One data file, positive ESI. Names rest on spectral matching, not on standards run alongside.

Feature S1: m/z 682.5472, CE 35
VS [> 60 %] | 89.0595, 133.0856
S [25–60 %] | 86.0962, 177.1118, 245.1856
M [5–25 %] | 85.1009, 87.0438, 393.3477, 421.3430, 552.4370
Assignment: Likely formula C37H68N4O6 ([M+NH4]+, ion C37H72N5O6+). Retention 212 s.
Peak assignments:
m/z 85.1009 C6H13+
m/z 86.0962 C5H12N+
m/z 87.0438 C4H7O2+
m/z 245.1856 C12H25N2O3+
m/z 393.3477 C24H45N2O2+

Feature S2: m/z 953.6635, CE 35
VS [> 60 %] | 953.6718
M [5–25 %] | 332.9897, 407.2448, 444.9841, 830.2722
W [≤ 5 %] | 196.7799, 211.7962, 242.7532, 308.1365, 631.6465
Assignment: Unknown. Retention 231 s.

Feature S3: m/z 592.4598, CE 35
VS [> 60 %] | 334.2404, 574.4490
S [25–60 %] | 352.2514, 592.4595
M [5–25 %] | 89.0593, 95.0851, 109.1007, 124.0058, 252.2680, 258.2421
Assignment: Likely formula C32H65NO6S ([M+H]+, ion C32H66NO6S+). Retention 229 s.
Chance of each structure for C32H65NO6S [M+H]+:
CC(C)CCCCCCCCCCCC(O)C(CS(=O)(=O)O)NC(=O)C(O)CCCCCCCCCCC(C)C: 23%
CCCCCCCCCCCCCCC(O)C(CS(=O)(=O)O)NC(=O)C(O)CCCCCCCCCCCCC: 3%
something else: 74%
Peak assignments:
m/z 95.0851 C7H11+
m/z 109.1007 C8H13+
m/z 124.0058 C2H6NO3S+
m/z 252.2680 C17H34N+
m/z 258.2421 C15H32NO2+
m/z 334.2404 C17H36NO3S+
m/z 352.2514 C17H38NO4S+
m/z 574.4490 C32H64NO5S+
m/z 592.4595 C32H66NO6S+ (precursor)

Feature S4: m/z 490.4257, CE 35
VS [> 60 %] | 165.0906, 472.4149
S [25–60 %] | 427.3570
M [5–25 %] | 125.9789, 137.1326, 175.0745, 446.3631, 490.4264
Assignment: Ion C31H56NO3+; neutral C31H55NO3, RDBE 5; structure open. Retention 216 s.
Peak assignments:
m/z 137.1326 C10H17+
m/z 165.0906 C10H13O2+
m/z 175.0745 C11H11O2+
m/z 427.3570 C29H47O2+
m/z 446.3631 C28H48NO3+
m/z 472.4149 C31H54NO2+
m/z 490.4264 C31H56NO3+ (precursor)

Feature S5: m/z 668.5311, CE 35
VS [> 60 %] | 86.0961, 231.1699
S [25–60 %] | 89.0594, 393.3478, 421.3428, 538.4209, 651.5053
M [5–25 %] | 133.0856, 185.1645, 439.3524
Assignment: Likely formula C36H66N4O6 ([M+NH4]+, ion C36H70N5O6+). Likely class: Peptidomimetics. Retention 200 s.
Peak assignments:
m/z 86.0961 C5H12N+
m/z 185.1645 C10H21N2O+
m/z 231.1699 C11H23N2O3+
m/z 393.3478 C24H45N2O2+
m/z 421.3428 C25H45N2O3+
m/z 439.3524 C25H47N2O4+
m/z 538.4209 C30H56N3O5+
m/z 651.5053 C36H67N4O6+

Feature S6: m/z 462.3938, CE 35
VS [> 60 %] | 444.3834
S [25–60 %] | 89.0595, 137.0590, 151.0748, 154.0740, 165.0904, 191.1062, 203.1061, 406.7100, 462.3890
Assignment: Tentative composition C29H52NO3+. Retention 191 s.
Peak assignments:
m/z 137.0590 C8H9O2+
m/z 151.0748 C9H11O2+
m/z 165.0904 C10H13O2+
m/z 191.1062 C12H15O2+
m/z 203.1061 C13H15O2+
m/z 444.3834 C29H50NO2+
m/z 462.3890 C29H52NO3+ (precursor)

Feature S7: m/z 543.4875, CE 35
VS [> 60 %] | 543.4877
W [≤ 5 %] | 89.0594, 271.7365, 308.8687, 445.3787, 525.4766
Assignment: Tentative composition C35H63N2O2+. Retention 178 s.
Peak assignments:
m/z 445.3787 C28H49N2O2+
m/z 525.4766 C35H61N2O+
m/z 543.4877 C35H63N2O2+ (precursor)

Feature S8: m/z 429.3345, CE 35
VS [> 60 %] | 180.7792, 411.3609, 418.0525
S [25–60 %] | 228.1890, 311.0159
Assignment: Unassigned. Retention 233 s.

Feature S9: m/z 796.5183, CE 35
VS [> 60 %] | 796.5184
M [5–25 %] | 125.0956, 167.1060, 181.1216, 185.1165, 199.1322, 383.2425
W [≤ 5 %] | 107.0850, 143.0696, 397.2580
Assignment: Formula C43H70O12, ion [M+NH4]+. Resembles Trinactin (CCC1CC2CCC(O2)C(C)C(=O)OC(CC)CC2CCC(O2)C(C)C(=O)OC(CC)CC2CCC(O2)C(C)C(=O)OC(C)CC2CCC(O2)C(C)C(=O)O1) but not peak for peak; possibly an isomer. Retention 171 s.
Peak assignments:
m/z 107.0850 C8H11+
m/z 125.0956 C8H13O+
m/z 143.0696 C7H11O3+
m/z 167.1060 C10H15O2+
m/z 181.1216 C11H17O2+
m/z 185.1165 C10H17O3+
m/z 199.1322 C11H19O3+
m/z 383.2425 C21H35O6+
m/z 397.2580 C22H37O6+
m/z 796.5184 C43H74NO12+ (precursor)

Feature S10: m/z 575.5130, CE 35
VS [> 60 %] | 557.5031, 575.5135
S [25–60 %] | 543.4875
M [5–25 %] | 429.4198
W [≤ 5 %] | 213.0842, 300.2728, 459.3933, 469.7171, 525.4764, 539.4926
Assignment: Tentative composition C36H67N2O3+. Retention 178 s.
Peak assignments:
m/z 429.4198 C29H53N2+
m/z 459.3933 C29H51N2O2+
m/z 539.4926 C36H63N2O+
m/z 543.4875 C35H63N2O2+
m/z 557.5031 C36H65N2O2+
m/z 575.5135 C36H67N2O3+ (precursor)

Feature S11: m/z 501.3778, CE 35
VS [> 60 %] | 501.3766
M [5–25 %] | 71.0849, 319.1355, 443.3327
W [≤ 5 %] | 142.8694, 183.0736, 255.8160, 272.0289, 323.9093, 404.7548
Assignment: No confident match or formula. Retention 230 s.

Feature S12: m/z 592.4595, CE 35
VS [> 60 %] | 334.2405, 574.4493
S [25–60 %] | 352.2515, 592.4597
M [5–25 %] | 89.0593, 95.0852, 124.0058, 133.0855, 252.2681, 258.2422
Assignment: Likely formula C32H65NO6S ([M+H]+, ion C32H66NO6S+). Likely class: Fatty Acyls. Retention 236 s.
Chance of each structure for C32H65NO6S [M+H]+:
CC(C)CCCCCCCCCCCC(O)C(CS(=O)(=O)O)NC(=O)C(O)CCCCCCCCCCC(C)C: 22%
CCCCCCCCCCCCCCC(O)C(CS(=O)(=O)O)NC(=O)C(O)CCCCCCCCCCCCC: 3%
something else: 75%
Peak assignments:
m/z 95.0852 C7H11+
m/z 124.0058 C2H6NO3S+
m/z 252.2681 C17H34N+
m/z 258.2422 C15H32NO2+
m/z 334.2405 C17H36NO3S+
m/z 352.2515 C17H38NO4S+
m/z 574.4493 C32H64NO5S+
m/z 592.4597 C32H66NO6S+ (precursor)

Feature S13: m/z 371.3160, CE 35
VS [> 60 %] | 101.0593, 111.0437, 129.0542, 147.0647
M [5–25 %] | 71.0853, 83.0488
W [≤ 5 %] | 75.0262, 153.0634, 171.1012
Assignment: Putatively Di(2-ethylhexyl) adipate (C22H42O4, [M+H]+): CCCCC(CC)COC(=O)CCCCC(=O)OCC(CC)CCCC. (Lipids and lipid-like molecules > Fatty Acyls). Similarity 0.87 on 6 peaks. Retention 231 s.
Peak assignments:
m/z 71.0853 C5H11+
m/z 83.0488 C5H7O+
m/z 101.0593 C5H9O2+
m/z 111.0437 C6H7O2+
m/z 129.0542 C6H9O3+
m/z 147.0647 C6H11O4+

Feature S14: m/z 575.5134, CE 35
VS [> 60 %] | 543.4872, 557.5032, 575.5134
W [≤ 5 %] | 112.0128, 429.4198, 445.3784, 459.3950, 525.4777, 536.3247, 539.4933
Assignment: Tentative composition C36H67N2O3+. Retention 183 s.
Peak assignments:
m/z 429.4198 C29H53N2+
m/z 445.3784 C28H49N2O2+
m/z 525.4777 C35H61N2O+
m/z 539.4933 C36H63N2O+
m/z 543.4872 C35H63N2O2+
m/z 557.5032 C36H65N2O2+
m/z 575.5134 C36H67N2O3+ (precursor)

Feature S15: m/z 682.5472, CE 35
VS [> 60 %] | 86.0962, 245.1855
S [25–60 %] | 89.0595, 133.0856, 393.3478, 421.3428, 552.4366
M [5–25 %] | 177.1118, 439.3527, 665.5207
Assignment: Likely formula C37H68N4O6 ([M+NH4]+, ion C37H72N5O6+). Retention 209 s.
Peak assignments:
m/z 86.0962 C5H12N+
m/z 245.1855 C12H25N2O3+
m/z 393.3478 C24H45N2O2+
m/z 421.3428 C25H45N2O3+
m/z 439.3527 C25H47N2O4+
m/z 552.4366 C31H58N3O5+
m/z 665.5207 C37H69N4O6+

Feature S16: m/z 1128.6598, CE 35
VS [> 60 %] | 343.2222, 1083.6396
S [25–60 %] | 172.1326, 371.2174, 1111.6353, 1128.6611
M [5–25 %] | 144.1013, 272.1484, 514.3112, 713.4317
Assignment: Neutral formula C54H90N6O18 ([M+NH4]+); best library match valinomycin, SMILES CC1OC(=O)C(C(C)C)N=C(O)C(C(C)C)OC(=O)C(C(C)C)N=C(O)C(C)OC(=O)C(C(C)C)N=C(O)C(C(C)C)OC(=O)C(C(C)C)N=C(O)C(C)OC(=O)C(C(C)C)N=C(O)C(C(C)C)OC(=O)C(C(C)C)N=C1O. Class: Organic acids and derivatives > Peptidomimetics. Retention 180 s.
Peak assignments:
m/z 144.1013 C7H14NO2+
m/z 172.1326 C9H18NO2+
m/z 272.1484 C13H22NO5+
m/z 1083.6396 C53H91N6O17+
m/z 1111.6353 C54H91N6O18+
m/z 1128.6611 C54H94N7O18+ (precursor)

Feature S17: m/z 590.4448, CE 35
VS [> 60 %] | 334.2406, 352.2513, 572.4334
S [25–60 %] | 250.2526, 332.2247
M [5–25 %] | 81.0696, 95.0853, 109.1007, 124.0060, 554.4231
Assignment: Likely formula C32H63NO6S ([M+H]+, ion C32H64NO6S+). Likely class: Fatty Acyls. Retention 214 s.
Chance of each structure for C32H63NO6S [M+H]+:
CC(C)CCCCCCCCCCCC(O)C(CS(=O)(=O)O)NC(=O)C(=O)CCCCCCCCCCC(C)C: 19%
CCCCCC=CCCCCCCC(O)C(=O)NC(CS(=O)(=O)O)C(O)CCCCCCCCCCCCCC: 9%
something else: 72%
Peak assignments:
m/z 81.0696 C6H9+
m/z 95.0853 C7H11+
m/z 109.1007 C8H13+
m/z 124.0060 C2H6NO3S+
m/z 250.2526 C17H32N+
m/z 332.2247 C17H34NO3S+
m/z 334.2406 C17H36NO3S+
m/z 352.2513 C17H38NO4S+
m/z 554.4231 C32H60NO4S+
m/z 572.4334 C32H62NO5S+

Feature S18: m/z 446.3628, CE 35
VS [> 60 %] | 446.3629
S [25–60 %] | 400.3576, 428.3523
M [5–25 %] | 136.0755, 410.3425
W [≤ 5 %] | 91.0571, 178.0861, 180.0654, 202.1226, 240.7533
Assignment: C28H48NO3+ fits the precursor and fragments; [M+H]+ of C28H47NO3. Structure not assigned. Retention 211 s.
Peak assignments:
m/z 136.0755 C8H10NO+
m/z 178.0861 C10H12NO2+
m/z 180.0654 C9H10NO3+
m/z 202.1226 C13H16NO+
m/z 400.3576 C27H46NO+
m/z 428.3523 C28H46NO2+
m/z 446.3629 C28H48NO3+ (precursor)

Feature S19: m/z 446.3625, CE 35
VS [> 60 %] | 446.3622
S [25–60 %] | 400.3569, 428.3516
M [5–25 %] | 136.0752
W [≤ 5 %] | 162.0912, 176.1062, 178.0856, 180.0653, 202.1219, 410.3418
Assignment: Formula only (level 4): ion C28H48NO3+; adduct uncertain. Retention 225 s.
Peak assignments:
m/z 136.0752 C8H10NO+
m/z 178.0856 C10H12NO2+
m/z 180.0653 C9H10NO3+
m/z 202.1219 C13H16NO+
m/z 400.3569 C27H46NO+
m/z 410.3418 C28H44NO+
m/z 428.3516 C28H46NO2+
m/z 446.3622 C28H48NO3+ (precursor)

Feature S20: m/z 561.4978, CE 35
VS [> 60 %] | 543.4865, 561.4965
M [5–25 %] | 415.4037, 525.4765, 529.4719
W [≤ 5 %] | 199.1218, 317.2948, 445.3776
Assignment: Likely formula C35H64N2O3 ([M+H]+, ion C35H65N2O3+). Retention 172 s.
Chance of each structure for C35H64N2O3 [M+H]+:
CCCCCCCCCCCCC(O)C1CCC(C(O)CCCCCCCCCCCCCc2ncccn2)O1 (in silico): 10%
CCCCCCCCCCCCCC(O)C1CCC(C(O)CCCCCCCCCCCCc2ncccn2)O1 (in silico): 3%
something else: 87%
Peak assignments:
m/z 415.4037 C28H51N2+
m/z 445.3776 C28H49N2O2+
m/z 525.4765 C35H61N2O+
m/z 529.4719 C34H61N2O2+
m/z 543.4865 C35H63N2O2+
m/z 561.4965 C35H65N2O3+ (precursor)

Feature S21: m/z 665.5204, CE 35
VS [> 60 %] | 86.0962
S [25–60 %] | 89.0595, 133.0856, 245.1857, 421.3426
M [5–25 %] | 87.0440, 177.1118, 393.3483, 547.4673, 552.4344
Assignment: The ion is C37H69N4O6+. Retention 211 s.
Peak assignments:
m/z 86.0962 C5H12N+
m/z 87.0440 C4H7O2+
m/z 245.1857 C12H25N2O3+
m/z 421.3426 C25H45N2O3+
m/z 547.4673 C30H63N2O6+
m/z 552.4344 C31H58N3O5+

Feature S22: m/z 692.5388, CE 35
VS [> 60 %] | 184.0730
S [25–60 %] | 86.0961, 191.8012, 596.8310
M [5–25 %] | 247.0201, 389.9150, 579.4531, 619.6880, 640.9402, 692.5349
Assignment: No confident match or formula. Retention 226 s.

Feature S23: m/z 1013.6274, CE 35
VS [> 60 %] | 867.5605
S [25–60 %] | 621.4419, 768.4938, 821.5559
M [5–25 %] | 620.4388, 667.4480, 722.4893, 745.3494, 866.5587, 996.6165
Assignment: Unknown. Retention 225 s.

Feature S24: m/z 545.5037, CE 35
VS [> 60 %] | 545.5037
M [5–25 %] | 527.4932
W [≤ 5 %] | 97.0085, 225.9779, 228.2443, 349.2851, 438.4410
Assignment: Level 4: C35H64N2O2 | [M+H]+. Retention 198 s.
Peak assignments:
m/z 349.2851 C21H37N2O2+
m/z 527.4932 C35H63N2O+
m/z 545.5037 C35H65N2O2+ (precursor)

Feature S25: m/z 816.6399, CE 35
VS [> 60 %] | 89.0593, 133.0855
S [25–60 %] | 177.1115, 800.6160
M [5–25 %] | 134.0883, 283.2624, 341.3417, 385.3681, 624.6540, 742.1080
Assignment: Likely formula C42H86O13 ([M+NH4]+, ion C42H90NO13+). Retention 217 s.
Chance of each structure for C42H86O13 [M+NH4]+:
CCCCCCCCCCCCCCCCCCOCCOCCOCCOCCOCCOCCOCCOCCOCCOCCOCCOCCO: 50%
CCCCCCCCC(CCCCCCCC)COCCOCCOCCOCCOCCOCCOCCOCCOCCOCCOCCOCCO: 3%
something else: 47%
Peak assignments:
m/z 89.0593 C4H9O2+
m/z 177.1115 C8H17O4+
m/z 283.2624 C18H35O2+
m/z 341.3417 C22H45O2+
m/z 385.3681 C27H47N+•

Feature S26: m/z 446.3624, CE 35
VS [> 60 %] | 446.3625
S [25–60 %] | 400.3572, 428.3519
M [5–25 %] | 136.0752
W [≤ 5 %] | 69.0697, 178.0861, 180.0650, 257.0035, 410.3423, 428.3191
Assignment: Ion C28H48NO3+; neutral C28H47NO3, RDBE 6; structure open. Retention 229 s.
Peak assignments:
m/z 69.0697 C5H9+
m/z 136.0752 C8H10NO+
m/z 178.0861 C10H12NO2+
m/z 180.0650 C9H10NO3+
m/z 400.3572 C27H46NO+
m/z 428.3519 C28H46NO2+
m/z 446.3625 C28H48NO3+ (precursor)

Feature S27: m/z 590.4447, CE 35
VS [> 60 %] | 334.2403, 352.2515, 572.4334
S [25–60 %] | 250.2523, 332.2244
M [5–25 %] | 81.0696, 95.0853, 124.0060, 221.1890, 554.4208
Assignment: Likely formula C32H63NO6S ([M+H]+, ion C32H64NO6S+). Likely class: Fatty Acyls. Retention 221 s.
Chance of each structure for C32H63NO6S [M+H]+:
CC(C)CCCCCCCCCCCC(O)C(CS(=O)(=O)O)NC(=O)C(=O)CCCCCCCCCCC(C)C: 19%
CCCCCC=CCCCCCCC(O)C(=O)NC(CS(=O)(=O)O)C(O)CCCCCCCCCCCCCC: 9%
something else: 72%
Peak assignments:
m/z 81.0696 C6H9+
m/z 95.0853 C7H11+
m/z 124.0060 C2H6NO3S+
m/z 221.1890 C15H25O+
m/z 250.2523 C17H32N+
m/z 332.2244 C17H34NO3S+
m/z 334.2403 C17H36NO3S+
m/z 352.2515 C17H38NO4S+
m/z 554.4208 C32H60NO4S+
m/z 572.4334 C32H62NO5S+

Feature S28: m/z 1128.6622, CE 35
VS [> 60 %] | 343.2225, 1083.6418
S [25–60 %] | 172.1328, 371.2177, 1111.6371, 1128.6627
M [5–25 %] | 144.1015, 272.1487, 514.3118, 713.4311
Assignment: Neutral formula C54H90N6O18 ([M+NH4]+); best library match valinomycin, SMILES CC1OC(=O)C(C(C)C)N=C(O)C(C(C)C)OC(=O)C(C(C)C)N=C(O)C(C)OC(=O)C(C(C)C)N=C(O)C(C(C)C)OC(=O)C(C(C)C)N=C(O)C(C)OC(=O)C(C(C)C)N=C(O)C(C(C)C)OC(=O)C(C(C)C)N=C1O. Retention 186 s.
Peak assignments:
m/z 144.1015 C7H14NO2+
m/z 172.1328 C9H18NO2+
m/z 272.1487 C13H22NO5+
m/z 1083.6418 C53H91N6O17+
m/z 1111.6371 C54H91N6O18+
m/z 1128.6627 C54H94N7O18+ (precursor)

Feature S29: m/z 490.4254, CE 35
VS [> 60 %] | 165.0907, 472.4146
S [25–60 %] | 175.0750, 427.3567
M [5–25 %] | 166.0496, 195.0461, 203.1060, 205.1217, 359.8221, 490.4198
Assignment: C31H56NO3+ fits the precursor and fragments; [M+H]+ of C31H55NO3. Structure not assigned. Retention 219 s.
Peak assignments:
m/z 165.0907 C10H13O2+
m/z 166.0496 C8H8NO3+
m/z 175.0750 C11H11O2+
m/z 203.1060 C13H15O2+
m/z 205.1217 C13H17O2+
m/z 427.3567 C29H47O2+
m/z 472.4146 C31H54NO2+
m/z 490.4198 C31H56NO3+ (precursor)

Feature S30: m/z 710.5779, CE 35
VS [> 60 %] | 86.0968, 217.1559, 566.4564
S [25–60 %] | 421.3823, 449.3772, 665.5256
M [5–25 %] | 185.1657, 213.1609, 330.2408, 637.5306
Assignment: No annotation. Retention 231 s.

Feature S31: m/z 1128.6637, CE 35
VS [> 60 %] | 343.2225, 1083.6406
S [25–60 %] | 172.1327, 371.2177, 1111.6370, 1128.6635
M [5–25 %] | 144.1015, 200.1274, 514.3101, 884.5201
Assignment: Level 2: valinomycin | C54H90N6O18 | [M+NH4]+ | CC1OC(=O)C(C(C)C)N=C(O)C(C(C)C)OC(=O)C(C(C)C)N=C(O)C(C)OC(=O)C(C(C)C)N=C(O)C(C(C)C)OC(=O)C(C(C)C)N=C(O)C(C)OC(=O)C(C(C)C)N=C(O)C(C(C)C)OC(=O)C(C(C)C)N=C1O. Retention 189 s.
Peak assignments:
m/z 144.1015 C7H14NO2+
m/z 172.1327 C9H18NO2+
m/z 200.1274 C10H18NO3+
m/z 1083.6406 C53H91N6O17+
m/z 1111.6370 C54H91N6O18+
m/z 1128.6635 C54H94N7O18+ (precursor)

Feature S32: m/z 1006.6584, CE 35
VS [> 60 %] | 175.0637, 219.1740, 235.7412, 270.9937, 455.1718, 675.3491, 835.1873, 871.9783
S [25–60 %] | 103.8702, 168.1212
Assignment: Not annotated. Retention 209 s.

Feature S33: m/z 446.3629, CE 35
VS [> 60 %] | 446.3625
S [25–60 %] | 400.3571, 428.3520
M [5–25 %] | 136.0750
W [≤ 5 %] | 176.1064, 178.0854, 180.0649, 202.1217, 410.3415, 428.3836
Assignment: Precursor ion composition C28H48NO3+; no structure assigned. Retention 221 s.
Peak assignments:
m/z 136.0750 C8H10NO+
m/z 176.1064 C11H14NO+
m/z 178.0854 C10H12NO2+
m/z 180.0649 C9H10NO3+
m/z 202.1217 C13H16NO+
m/z 400.3571 C27H46NO+
m/z 410.3415 C28H44NO+
m/z 428.3520 C28H46NO2+
m/z 446.3625 C28H48NO3+ (precursor)

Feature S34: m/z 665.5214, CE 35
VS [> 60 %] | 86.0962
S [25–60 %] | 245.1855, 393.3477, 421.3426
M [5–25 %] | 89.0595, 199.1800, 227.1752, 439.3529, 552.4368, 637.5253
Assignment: Likely formula C37H68N4O6 ([M+H]+, ion C37H69N4O6+). Retention 208 s.
Peak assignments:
m/z 86.0962 C5H12N+
m/z 199.1800 C11H23N2O+
m/z 227.1752 C12H23N2O2+
m/z 245.1855 C12H25N2O3+
m/z 393.3477 C24H45N2O2+
m/z 421.3426 C25H45N2O3+
m/z 439.3529 C25H47N2O4+
m/z 637.5253 C36H69N4O5+

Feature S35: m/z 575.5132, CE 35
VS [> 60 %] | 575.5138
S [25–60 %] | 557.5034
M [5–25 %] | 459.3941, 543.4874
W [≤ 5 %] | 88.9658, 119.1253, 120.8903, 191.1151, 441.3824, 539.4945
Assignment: Tentative composition C36H67N2O3+. Retention 174 s.
Peak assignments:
m/z 459.3941 C29H51N2O2+
m/z 543.4874 C35H63N2O2+
m/z 557.5034 C36H65N2O2+
m/z 575.5138 C36H67N2O3+ (precursor)

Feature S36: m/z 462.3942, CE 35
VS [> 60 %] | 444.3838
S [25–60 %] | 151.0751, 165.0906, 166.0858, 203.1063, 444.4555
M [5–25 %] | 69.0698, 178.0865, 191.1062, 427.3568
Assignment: Tentative composition C29H52NO3+. Retention 188 s.
Peak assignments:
m/z 69.0698 C5H9+
m/z 151.0751 C9H11O2+
m/z 165.0906 C10H13O2+
m/z 166.0858 C9H12NO2+
m/z 178.0865 C10H12NO2+
m/z 191.1062 C12H15O2+
m/z 203.1063 C13H15O2+
m/z 427.3568 C29H47O2+
m/z 444.3838 C29H50NO2+

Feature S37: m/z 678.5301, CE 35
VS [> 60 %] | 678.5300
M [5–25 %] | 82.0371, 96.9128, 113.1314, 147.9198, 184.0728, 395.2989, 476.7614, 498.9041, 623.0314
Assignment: No annotation. Retention 173 s.

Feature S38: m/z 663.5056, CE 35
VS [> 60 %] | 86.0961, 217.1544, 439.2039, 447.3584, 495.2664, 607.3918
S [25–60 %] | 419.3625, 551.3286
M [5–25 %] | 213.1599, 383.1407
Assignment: Unassigned. Retention 198 s.

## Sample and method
Species: Homo sapiens
Instrument: Obitrap ID-X Tribrid
Clinical group: deceased body donor
Material: tibial bone
Decomposition stage: Skeletonised
Time: 219 days post-mortem
Method: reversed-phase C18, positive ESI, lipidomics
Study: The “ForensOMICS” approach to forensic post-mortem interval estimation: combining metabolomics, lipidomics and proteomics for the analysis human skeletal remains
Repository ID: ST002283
